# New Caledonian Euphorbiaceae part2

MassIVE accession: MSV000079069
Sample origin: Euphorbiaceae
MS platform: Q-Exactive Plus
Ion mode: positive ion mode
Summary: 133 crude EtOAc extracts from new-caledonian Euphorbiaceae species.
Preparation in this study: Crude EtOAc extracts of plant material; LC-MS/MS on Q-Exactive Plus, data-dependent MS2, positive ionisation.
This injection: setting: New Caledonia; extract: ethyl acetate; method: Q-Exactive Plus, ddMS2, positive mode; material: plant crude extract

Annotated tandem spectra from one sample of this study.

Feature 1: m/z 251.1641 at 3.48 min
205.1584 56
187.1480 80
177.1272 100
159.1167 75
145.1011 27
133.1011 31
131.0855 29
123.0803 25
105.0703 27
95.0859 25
Tentative: 3a-hydroxy-3,5a,9-trimethyl-2H,3H,3aH,4H,5H,5aH,6H,7H,8H,9bH-naphtho[1,2-b]furan-2-one (C15H22O3, [M+H]+), CC1=C2C3OC(=O)C(C)C3(O)CCC2(C)CCC1, or a close isomer. Belongs to Prenol lipids.
Annotated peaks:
  m/z 205.1584 C14H21O+ (loss of CH2O2)
  m/z 187.1480 C14H19+ (loss of CH2O2 + H2O)
  m/z 177.1272 C12H17O+ (loss of C3H6O2)
  m/z 159.1167 C12H15+ (loss of C3H8O3)
  m/z 145.1011 C11H13+
  m/z 133.1011 C10H13+
  m/z 131.0855 C10H11+
  m/z 123.0803 C8H11O+
  m/z 105.0703 C8H9+
  m/z 95.0859 C7H11+

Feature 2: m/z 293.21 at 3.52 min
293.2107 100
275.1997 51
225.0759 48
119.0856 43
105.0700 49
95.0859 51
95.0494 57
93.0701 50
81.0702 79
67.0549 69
C18H30O4, seen as [M+H-H2O]+: FA 18:3;O2. (fatty acid).
Annotated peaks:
  m/z 293.2107 C18H29O3+ precursor
  m/z 275.1997 C18H27O2+ (loss of H2O)
  m/z 119.0856 C9H11+
  m/z 105.0700 C8H9+
  m/z 95.0859 C7H11+
  m/z 95.0494 C6H7O+
  m/z 93.0701 C7H9+
  m/z 81.0702 C6H9+
  m/z 67.0549 C5H7+

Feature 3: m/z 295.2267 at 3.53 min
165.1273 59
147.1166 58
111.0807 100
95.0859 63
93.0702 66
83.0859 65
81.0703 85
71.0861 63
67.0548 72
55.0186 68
Formula only (level 4): C18H30O3, [M+H]+.
Annotated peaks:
  m/z 165.1273 C11H17O+
  m/z 147.1166 C11H15+
  m/z 111.0807 C7H11O+
  m/z 95.0859 C7H11+
  m/z 93.0702 C7H9+
  m/z 83.0859 C6H11+
  m/z 81.0703 C6H9+
  m/z 71.0861 C5H11+
  m/z 67.0548 C5H7+
  m/z 55.0186 C3H3O+

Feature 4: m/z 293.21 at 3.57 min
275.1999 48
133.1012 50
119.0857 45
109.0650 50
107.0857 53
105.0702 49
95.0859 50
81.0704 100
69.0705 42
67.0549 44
C18H30O4, seen as [M+H-H2O]+: FA 18:3;O2. Class: fatty acid.
Annotated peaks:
  m/z 275.1999 C18H27O2+ (loss of H2O)
  m/z 133.1012 C10H13+
  m/z 119.0857 C9H11+
  m/z 109.0650 C7H9O+
  m/z 107.0857 C8H11+
  m/z 105.0702 C8H9+
  m/z 95.0859 C7H11+
  m/z 81.0704 C6H9+
  m/z 69.0705 C5H9+
  m/z 67.0549 C5H7+

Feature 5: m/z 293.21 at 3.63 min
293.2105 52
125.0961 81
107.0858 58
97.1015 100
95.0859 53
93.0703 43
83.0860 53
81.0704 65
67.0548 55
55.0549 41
[M+H-H2O]+ of FA 18:3;O2, C18H30O4; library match, given at the level the spectrum supports. Class: fatty acid.
Annotated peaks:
  m/z 293.2105 C18H29O3+ precursor
  m/z 125.0961 C8H13O+
  m/z 107.0858 C8H11+
  m/z 97.1015 C7H13+
  m/z 95.0859 C7H11+
  m/z 93.0703 C7H9+
  m/z 83.0860 C6H11+
  m/z 81.0704 C6H9+
  m/z 67.0548 C5H7+
  m/z 55.0549 C4H7+

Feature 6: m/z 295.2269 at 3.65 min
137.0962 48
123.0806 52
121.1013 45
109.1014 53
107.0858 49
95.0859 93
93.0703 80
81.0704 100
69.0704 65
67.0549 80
C18H30O3, seen as [M+H]+: FA 18:3;O. (fatty acid).
Annotated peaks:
  m/z 137.0962 C9H13O+
  m/z 123.0806 C8H11O+
  m/z 109.1014 C8H13+
  m/z 107.0858 C8H11+
  m/z 95.0859 C7H11+
  m/z 93.0703 C7H9+
  m/z 81.0704 C6H9+
  m/z 69.0704 C5H9+
  m/z 67.0549 C5H7+

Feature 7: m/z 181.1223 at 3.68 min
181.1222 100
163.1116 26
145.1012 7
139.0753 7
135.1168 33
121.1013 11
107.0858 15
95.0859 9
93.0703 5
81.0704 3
Putatively Dihydroactinidiolide (C11H16O2, [M+H]+): CC1(C)CCCC2(C)OC(=O)C=C12. Compound class: Benzofurans.
Annotated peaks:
  m/z 181.1222 C11H17O2+ precursor
  m/z 163.1116 C11H15O+ (loss of H2O)
  m/z 145.1012 C11H13+ (loss of 2 H2O)
  m/z 139.0753 C8H11O2+ (loss of C3H6)
  m/z 135.1168 C10H15+ (loss of CH2O2)
  m/z 107.0858 C8H11+ (loss of C3H6O2)
  m/z 95.0859 C7H11+ (loss of C4H6O2)
  m/z 93.0703 C7H9+ (loss of C4H8O2)
  m/z 81.0704 C6H9+

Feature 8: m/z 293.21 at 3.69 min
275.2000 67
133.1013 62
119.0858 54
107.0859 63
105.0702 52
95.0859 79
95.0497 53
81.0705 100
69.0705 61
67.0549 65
Lipid FA 18:3;O2 (C18H30O4, [M+H-H2O]+), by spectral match. Compound class: fatty acid.
Annotated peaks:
  m/z 275.2000 C18H27O2+ (loss of H2O)
  m/z 133.1013 C10H13+
  m/z 119.0858 C9H11+
  m/z 107.0859 C8H11+
  m/z 105.0702 C8H9+
  m/z 95.0859 C7H11+
  m/z 95.0497 C6H7O+
  m/z 81.0705 C6H9+
  m/z 69.0705 C5H9+
  m/z 67.0549 C5H7+
